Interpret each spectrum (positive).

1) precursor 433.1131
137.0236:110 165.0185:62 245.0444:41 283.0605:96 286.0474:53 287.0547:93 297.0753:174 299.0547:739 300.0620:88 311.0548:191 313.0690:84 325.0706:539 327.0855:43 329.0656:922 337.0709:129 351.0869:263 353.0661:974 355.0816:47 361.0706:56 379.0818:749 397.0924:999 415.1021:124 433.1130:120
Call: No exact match. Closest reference: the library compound, O=C1c2c(O)cc(O)cc2OC(c2ccc(O)c(OC3OC(CO)C(O)C(O)C3O)c2)C1O ([M+H-H2O]+ 449.1078), shifted by -15.9949 (-O). That gives C21H21O10+. The scaffold is a hypothesis. Elutes at 8.8 min.
Peaks: 137.0236: C7H5O3+; 165.0185: C8H5O4+; 283.0605: C16H11O5+; 287.0547: C15H11O6+; 297.0753: C17H13O5+; 299.0547: C16H11O6+; 311.0548: C17H11O6+; 325.0706: C18H13O6+; 329.0656: C17H13O7+; 337.0709: C19H13O6+ (C2H8O4 lost); 351.0869: C20H15O6+ (CH6O4 lost); 353.0661: C19H13O7+ (C2H8O3 lost); 361.0706: C21H13O6+ (H8O4 lost); 379.0818: C21H15O7+ (3 H2O lost); 397.0924: C21H17O8+ (2 H2O lost); 415.1021: C21H19O9+ (H2O lost); 433.1130: C21H21O10+ precursor

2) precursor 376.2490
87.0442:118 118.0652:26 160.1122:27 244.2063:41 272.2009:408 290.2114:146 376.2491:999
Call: Best ion formula, uncertain: C22H34NO4+. Elutes at 8.8 min.
Peaks: 87.0442: C4H7O2+; 118.0652: C8H8N+; 160.1122: C11H14N+; 244.2063: C17H26N+; 272.2009: C18H26NO+; 290.2114: C18H28NO2+ (C4H6O2 lost); 376.2491: C22H34NO4+ precursor

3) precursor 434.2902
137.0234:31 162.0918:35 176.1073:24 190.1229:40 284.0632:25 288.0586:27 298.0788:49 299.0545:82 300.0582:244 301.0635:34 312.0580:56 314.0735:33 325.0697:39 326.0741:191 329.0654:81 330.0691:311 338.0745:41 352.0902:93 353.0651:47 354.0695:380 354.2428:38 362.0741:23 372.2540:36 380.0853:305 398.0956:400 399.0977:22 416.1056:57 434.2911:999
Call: Unknown. Elutes at 8.8 min.

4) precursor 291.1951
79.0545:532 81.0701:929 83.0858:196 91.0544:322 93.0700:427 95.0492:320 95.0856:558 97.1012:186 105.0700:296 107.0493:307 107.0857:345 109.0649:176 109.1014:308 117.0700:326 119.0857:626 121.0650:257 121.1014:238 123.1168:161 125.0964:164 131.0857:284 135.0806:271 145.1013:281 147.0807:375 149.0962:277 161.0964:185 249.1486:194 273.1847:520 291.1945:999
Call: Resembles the [M+H-2H2O]+ spectrum of FA 18:2;O3 (m/z 293.2111); the precursor differs by -H2. That gives C18H27O3+. The scaffold is a hypothesis. Elutes at 8.9 min.
Peaks: 79.0545: C6H7+; 81.0701: C6H9+; 83.0858: C6H11+; 91.0544: C7H7+; 93.0700: C7H9+; 95.0492: C6H7O+; 95.0856: C7H11+; 97.1012: C7H13+; 105.0700: C8H9+; 107.0493: C7H7O+; 107.0857: C8H11+; 109.0649: C7H9O+; 109.1014: C8H13+; 117.0700: C9H9+; 119.0857: C9H11+; 121.0650: C8H9O+; 121.1014: C9H13+; 123.1168: C9H15+; 125.0964: C8H13O+; 131.0857: C10H11+; 135.0806: C9H11O+; 145.1013: C11H13+; 147.0807: C10H11O+; 149.0962: C10H13O+; 161.0964: C11H13O+; 273.1847: C18H25O2+ (H2O lost); 291.1945: C18H27O3+ precursor

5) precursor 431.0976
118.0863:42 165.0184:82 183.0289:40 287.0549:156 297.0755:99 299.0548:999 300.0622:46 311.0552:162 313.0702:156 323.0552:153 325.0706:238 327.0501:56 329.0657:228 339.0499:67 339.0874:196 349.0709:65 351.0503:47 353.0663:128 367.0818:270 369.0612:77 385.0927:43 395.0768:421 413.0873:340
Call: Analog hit: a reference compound | O=C1c2c(O)cc(O)cc2OC(c2ccc(O)c(OC3OC(CO)C(O)C(O)C3O)c2)C1O | [M+H-H2O]+ | delta -18.0106 | -H2O. Ion formula C21H19O10+. The link is tentative. Elutes at 8.9 min.
Peaks: 165.0184: C8H5O4+; 183.0289: C8H7O5+; 287.0549: C15H11O6+; 297.0755: C17H13O5+; 299.0548: C16H11O6+; 311.0552: C17H11O6+; 313.0702: C17H13O6+; 325.0706: C18H13O6+; 327.0501: C17H11O7+; 329.0657: C17H13O7+; 339.0874: C19H15O6+ (C2H4O4 lost); 349.0709: C20H13O6+ (CH6O4 lost); 353.0663: C19H13O7+ (C2H6O3 lost); 367.0818: C20H15O7+ (CH2O2 + H2O lost); 395.0768: C21H15O8+ (2 H2O lost); 413.0873: C21H17O9+ (H2O lost)

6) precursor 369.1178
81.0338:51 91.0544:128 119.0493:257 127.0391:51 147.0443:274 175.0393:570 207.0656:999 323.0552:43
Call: Composition C17H21O9+; not identified further. Likely class: Cinnamic acids and derivatives. Elutes at 8.9 min.
Peaks: 81.0338: C5H5O+; 91.0544: C7H7+; 119.0493: C8H7O+; 127.0391: C6H7O3+; 147.0443: C9H7O2+; 175.0393: C10H7O3+; 207.0656: C11H11O4+

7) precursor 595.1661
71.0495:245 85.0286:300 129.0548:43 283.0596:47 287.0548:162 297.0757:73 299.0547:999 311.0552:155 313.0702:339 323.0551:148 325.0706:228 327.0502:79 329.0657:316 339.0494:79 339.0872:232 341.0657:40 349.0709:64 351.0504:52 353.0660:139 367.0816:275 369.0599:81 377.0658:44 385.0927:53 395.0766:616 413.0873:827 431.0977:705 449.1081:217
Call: Composition C27H31O15+; not identified further. Likely class: Flavonoids. Elutes at 8.9 min.
Peaks: 71.0495: C4H7O+; 85.0286: C4H5O2+; 129.0548: C6H9O3+; 283.0596: C16H11O5+; 287.0548: C15H11O6+; 297.0757: C17H13O5+; 299.0547: C16H11O6+; 311.0552: C17H11O6+; 313.0702: C17H13O6+; 323.0551: C18H11O6+; 325.0706: C18H13O6+; 327.0502: C17H11O7+; 329.0657: C17H13O7+; 339.0494: C18H11O7+; 339.0872: C19H15O6+; 341.0657: C18H13O7+; 353.0660: C19H13O7+; 367.0816: C20H15O7+; 369.0599: C19H13O8+; 385.0927: C20H17O8+; 413.0873: C21H17O9+; 431.0977: C21H19O10+; 449.1081: C21H21O11+

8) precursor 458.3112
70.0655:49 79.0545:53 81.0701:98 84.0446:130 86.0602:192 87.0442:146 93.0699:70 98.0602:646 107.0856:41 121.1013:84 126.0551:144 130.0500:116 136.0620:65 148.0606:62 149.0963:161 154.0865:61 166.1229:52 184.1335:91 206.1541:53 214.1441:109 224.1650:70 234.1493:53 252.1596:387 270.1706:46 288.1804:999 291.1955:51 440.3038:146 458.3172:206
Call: Composition C24H44NO7+; not identified further. Elutes at 8.9 min.
Peaks: 70.0655: C4H8N+; 79.0545: C6H7+; 81.0701: C6H9+; 84.0446: C4H6NO+; 86.0602: C4H8NO+; 87.0442: C4H7O2+; 93.0699: C7H9+; 98.0602: C5H8NO+; 107.0856: C8H11+; 121.1013: C9H13+; 126.0551: C6H8NO2+; 130.0500: C5H8NO3+; 148.0606: C5H10NO4+; 149.0963: C10H13O+; 154.0865: C8H12NO2+; 166.1229: C10H16NO+; 184.1335: C10H18NO2+; 206.1541: C13H20NO+; 214.1441: C11H20NO3+; 224.1650: C13H22NO2+; 234.1493: C14H20NO2+; 252.1596: C14H22NO3+; 270.1706: C14H24NO4+; 288.1804: C14H26NO5+; 458.3172: C24H44NO7+ precursor

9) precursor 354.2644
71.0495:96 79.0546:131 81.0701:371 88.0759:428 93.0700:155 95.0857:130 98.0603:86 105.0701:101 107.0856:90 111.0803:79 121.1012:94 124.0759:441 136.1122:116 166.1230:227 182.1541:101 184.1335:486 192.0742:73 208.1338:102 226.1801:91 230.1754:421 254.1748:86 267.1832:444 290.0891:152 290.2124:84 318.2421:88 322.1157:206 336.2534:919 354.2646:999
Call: Composition C20H36NO4+; not identified further. Elutes at 8.9 min.
Peaks: 71.0495: C4H7O+; 79.0546: C6H7+; 81.0701: C6H9+; 88.0759: C4H10NO+; 93.0700: C7H9+; 95.0857: C7H11+; 98.0603: C5H8NO+; 105.0701: C8H9+; 107.0856: C8H11+; 111.0803: C7H11O+; 121.1012: C9H13+; 124.0759: C7H10NO+; 136.1122: C9H14N+; 166.1230: C10H16NO+; 182.1541: C11H20NO+; 184.1335: C10H18NO2+; 208.1338: C12H18NO2+; 226.1801: C13H24NO2+; 230.1754: C12H24NO3+; 254.1748: C14H24NO3+; 267.1832: C15H25NO3+•; 290.2124: C18H28NO2+ (C2H8O2 lost); 318.2421: C20H32NO2+ (2 H2O lost); 336.2534: C20H34NO3+ (H2O lost); 354.2646: C20H36NO4+ precursor

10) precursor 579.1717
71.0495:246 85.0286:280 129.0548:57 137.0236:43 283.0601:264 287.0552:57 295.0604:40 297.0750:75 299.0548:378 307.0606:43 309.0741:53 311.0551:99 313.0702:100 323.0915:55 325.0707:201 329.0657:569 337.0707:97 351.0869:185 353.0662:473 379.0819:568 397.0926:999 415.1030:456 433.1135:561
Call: Composition C27H31O14+; not identified further. Likely class: Flavonoids. Elutes at 9.0 min.
Peaks: 71.0495: C4H7O+; 85.0286: C4H5O2+; 129.0548: C6H9O3+; 137.0236: C7H5O3+; 283.0601: C16H11O5+; 287.0552: C15H11O6+; 295.0604: C17H11O5+; 297.0750: C17H13O5+; 299.0548: C16H11O6+; 307.0606: C18H11O5+; 311.0551: C17H11O6+; 313.0702: C17H13O6+; 323.0915: C19H15O5+; 325.0707: C18H13O6+; 329.0657: C17H13O7+; 337.0707: C19H13O6+; 351.0869: C20H15O6+; 353.0662: C19H13O7+; 397.0926: C21H17O8+; 415.1030: C21H19O9+; 433.1135: C21H21O10+

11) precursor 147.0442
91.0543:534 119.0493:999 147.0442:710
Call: Composition C9H7O2+; not identified further. Elutes at 9.0 min.
Peaks: 91.0543: C7H7+ (C2O2 lost); 119.0493: C8H7O+ (CO lost); 147.0442: C9H7O2+ precursor

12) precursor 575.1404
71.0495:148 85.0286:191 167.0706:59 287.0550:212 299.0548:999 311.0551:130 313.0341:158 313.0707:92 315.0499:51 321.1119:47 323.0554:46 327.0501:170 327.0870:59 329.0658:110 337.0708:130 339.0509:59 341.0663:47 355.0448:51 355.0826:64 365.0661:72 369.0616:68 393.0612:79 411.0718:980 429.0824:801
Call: Likely formula C27H26O14 ([M+H]+, ion C27H27O14+). Likely class: Flavonoids. Elutes at 9.0 min.
Peaks: 71.0495: C4H7O+; 85.0286: C4H5O2+; 167.0706: C9H11O3+; 287.0550: C15H11O6+; 299.0548: C16H11O6+; 311.0551: C17H11O6+; 313.0341: C16H9O7+; 313.0707: C17H13O6+; 315.0499: C16H11O7+; 321.1119: C20H17O4+; 323.0554: C18H11O6+; 327.0501: C17H11O7+; 327.0870: C18H15O6+; 329.0658: C17H13O7+; 337.0708: C19H13O6+; 339.0509: C18H11O7+; 341.0663: C18H13O7+; 355.0448: C18H11O8+; 355.0826: C19H15O7+; 365.0661: C20H13O7+; 369.0616: C19H13O8+; 393.0612: C21H13O8+; 411.0718: C21H15O9+; 429.0824: C21H17O10+

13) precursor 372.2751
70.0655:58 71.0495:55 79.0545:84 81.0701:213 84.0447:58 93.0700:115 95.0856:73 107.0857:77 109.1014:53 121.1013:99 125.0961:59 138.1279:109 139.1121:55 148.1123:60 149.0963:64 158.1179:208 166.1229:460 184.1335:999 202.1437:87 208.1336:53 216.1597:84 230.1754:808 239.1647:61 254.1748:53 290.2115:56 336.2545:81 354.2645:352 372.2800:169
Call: Likely formula C20H37NO5 ([M+H]+, ion C20H38NO5+). Elutes at 9.0 min.
Peaks: 70.0655: C4H8N+; 71.0495: C4H7O+; 79.0545: C6H7+; 81.0701: C6H9+; 84.0447: C4H6NO+; 93.0700: C7H9+; 95.0856: C7H11+; 107.0857: C8H11+; 109.1014: C8H13+; 121.1013: C9H13+; 125.0961: C8H13O+; 138.1279: C9H16N+; 139.1121: C9H15O+; 148.1123: C10H14N+; 149.0963: C10H13O+; 158.1179: C8H16NO2+; 166.1229: C10H16NO+; 184.1335: C10H18NO2+; 202.1437: C10H20NO3+; 216.1597: C11H22NO3+; 230.1754: C12H24NO3+; 239.1647: C14H23O3+; 254.1748: C14H24NO3+; 290.2115: C18H28NO2+ (C2H10O3 lost); 336.2545: C20H34NO3+ (2 H2O lost); 354.2645: C20H36NO4+ (H2O lost)

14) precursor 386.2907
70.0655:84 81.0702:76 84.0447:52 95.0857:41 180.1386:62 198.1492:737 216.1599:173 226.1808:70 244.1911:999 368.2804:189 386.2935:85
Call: Likely formula C21H39NO5 ([M+H]+, ion C21H40NO5+). Elutes at 9.0 min.
Peaks: 70.0655: C4H8N+; 81.0702: C6H9+; 84.0447: C4H6NO+; 95.0857: C7H11+; 180.1386: C11H18NO+; 198.1492: C11H20NO2+; 216.1599: C11H22NO3+; 226.1808: C13H24NO2+; 244.1911: C13H26NO3+; 368.2804: C21H38NO4+ (H2O lost); 386.2935: C21H40NO5+ precursor

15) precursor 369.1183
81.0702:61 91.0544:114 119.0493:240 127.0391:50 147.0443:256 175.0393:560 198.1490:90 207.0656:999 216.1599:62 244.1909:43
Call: Composition C17H21O9+; not identified further. Likely class: Cinnamic acids and derivatives. Elutes at 9.0 min.
Peaks: 81.0702: C6H9+; 91.0544: C7H7+; 119.0493: C8H7O+; 127.0391: C6H7O3+; 147.0443: C9H7O2+; 175.0393: C10H7O3+; 207.0656: C11H11O4+

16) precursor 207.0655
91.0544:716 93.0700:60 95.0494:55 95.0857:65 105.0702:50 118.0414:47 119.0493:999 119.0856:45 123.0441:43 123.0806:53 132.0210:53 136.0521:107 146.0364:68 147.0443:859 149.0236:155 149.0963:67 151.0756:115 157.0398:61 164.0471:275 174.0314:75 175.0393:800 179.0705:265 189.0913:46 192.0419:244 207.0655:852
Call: Composition C11H11O4+; not identified further. May be an in-source fragment. Elutes at 9.0 min.
Peaks: 91.0544: C7H7+; 93.0700: C7H9+; 95.0494: C6H7O+; 105.0702: C8H9+; 119.0493: C8H7O+ (C3H4O3 lost); 119.0856: C9H11+ (C2O4 lost); 123.0441: C7H7O2+ (C4H4O2 lost); 123.0806: C8H11O+ (C3O3 lost); 136.0521: C8H8O2+•; 147.0443: C9H7O2+ (C2H4O2 lost); 149.0236: C8H5O3+ (C3H6O lost); 151.0756: C9H11O2+ (C2O2 lost); 164.0471: C9H8O3+•; 175.0393: C10H7O3+ (CH4O lost); 179.0705: C10H11O3+ (CO lost); 192.0419: C10H8O4+•; 207.0655: C11H11O4+ precursor

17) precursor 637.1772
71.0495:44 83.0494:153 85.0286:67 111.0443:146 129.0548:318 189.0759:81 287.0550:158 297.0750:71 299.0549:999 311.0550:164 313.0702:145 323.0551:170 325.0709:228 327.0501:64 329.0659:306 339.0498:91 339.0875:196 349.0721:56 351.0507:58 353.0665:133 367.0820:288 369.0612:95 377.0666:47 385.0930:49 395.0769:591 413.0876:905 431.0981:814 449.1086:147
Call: Likely formula C29H32O16 ([M+H]+, ion C29H33O16+). Elutes at 9.0 min.
Peaks: 71.0495: C4H7O+; 83.0494: C5H7O+; 85.0286: C4H5O2+; 111.0443: C6H7O2+; 129.0548: C6H9O3+; 189.0759: C8H13O5+; 287.0550: C15H11O6+; 297.0750: C17H13O5+; 299.0549: C16H11O6+; 311.0550: C17H11O6+; 313.0702: C17H13O6+; 323.0551: C18H11O6+; 325.0709: C18H13O6+; 327.0501: C17H11O7+; 329.0659: C17H13O7+; 339.0498: C18H11O7+; 339.0875: C19H15O6+; 349.0721: C20H13O6+; 351.0507: C19H11O7+; 353.0665: C19H13O7+; 367.0820: C20H15O7+; 369.0612: C19H13O8+; 385.0930: C20H17O8+; 395.0769: C21H15O8+; 413.0876: C21H17O9+; 431.0981: C21H19O10+; 449.1086: C21H21O11+

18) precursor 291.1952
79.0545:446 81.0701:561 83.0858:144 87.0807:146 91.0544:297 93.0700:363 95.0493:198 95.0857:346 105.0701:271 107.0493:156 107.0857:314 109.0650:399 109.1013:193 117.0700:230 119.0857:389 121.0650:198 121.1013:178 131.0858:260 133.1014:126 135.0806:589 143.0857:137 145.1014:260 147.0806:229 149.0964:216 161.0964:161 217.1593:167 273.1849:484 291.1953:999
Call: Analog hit: FA 18:3;O2 | [M+H-H2O]+ | delta -2.0157 | -H2. That gives C18H27O3+. Treat the relationship as a lead only. Elutes at 9.1 min.
Peaks: 79.0545: C6H7+; 81.0701: C6H9+; 83.0858: C6H11+; 91.0544: C7H7+; 93.0700: C7H9+; 95.0493: C6H7O+; 95.0857: C7H11+; 105.0701: C8H9+; 107.0493: C7H7O+; 107.0857: C8H11+; 109.0650: C7H9O+; 109.1013: C8H13+; 117.0700: C9H9+; 119.0857: C9H11+; 121.0650: C8H9O+; 121.1013: C9H13+; 131.0858: C10H11+; 133.1014: C10H13+; 135.0806: C9H11O+; 143.0857: C11H11+; 145.1014: C11H13+; 147.0806: C10H11O+; 149.0964: C10H13O+; 161.0964: C11H13O+; 273.1849: C18H25O2+ (H2O lost); 291.1953: C18H27O3+ precursor

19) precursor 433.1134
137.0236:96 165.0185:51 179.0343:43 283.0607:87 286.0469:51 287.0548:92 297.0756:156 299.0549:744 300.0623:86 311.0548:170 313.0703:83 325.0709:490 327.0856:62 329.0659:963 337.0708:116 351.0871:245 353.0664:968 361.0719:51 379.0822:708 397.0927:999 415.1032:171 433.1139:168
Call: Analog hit: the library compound | O=C1c2c(O)cc(O)cc2OC(c2ccc(O)c(OC3OC(CO)C(O)C(O)C3O)c2)C1O | [M+H-H2O]+ | delta -15.9949 | -O. That gives C21H21O10+. The formula is firmer than the structure. Elutes at 9.1 min.
Peaks: 137.0236: C7H5O3+; 165.0185: C8H5O4+; 179.0343: C9H7O4+; 283.0607: C16H11O5+; 287.0548: C15H11O6+; 297.0756: C17H13O5+; 299.0549: C16H11O6+; 311.0548: C17H11O6+; 313.0703: C17H13O6+; 325.0709: C18H13O6+; 329.0659: C17H13O7+; 337.0708: C19H13O6+ (C2H8O4 lost); 351.0871: C20H15O6+ (CH6O4 lost); 353.0664: C19H13O7+ (C2H8O3 lost); 361.0719: C21H13O6+ (H8O4 lost); 379.0822: C21H15O7+ (3 H2O lost); 397.0927: C21H17O8+ (2 H2O lost); 415.1032: C21H19O9+ (H2O lost); 433.1139: C21H21O10+ precursor

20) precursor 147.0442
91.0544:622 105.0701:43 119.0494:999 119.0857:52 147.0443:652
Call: Composition C9H7O2+; not identified further. May be an in-source fragment. Elutes at 9.1 min.
Peaks: 91.0544: C7H7+ (C2O2 lost); 119.0494: C8H7O+ (CO lost); 147.0443: C9H7O2+ precursor

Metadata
Organism listed for the study: Solanum lycopersicum
Mass spectrometer: Q Exactive
Extract: methanol-water (1:1)
Material: soil
Method: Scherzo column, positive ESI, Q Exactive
Data set: Tomato Endophyte Positive Mode
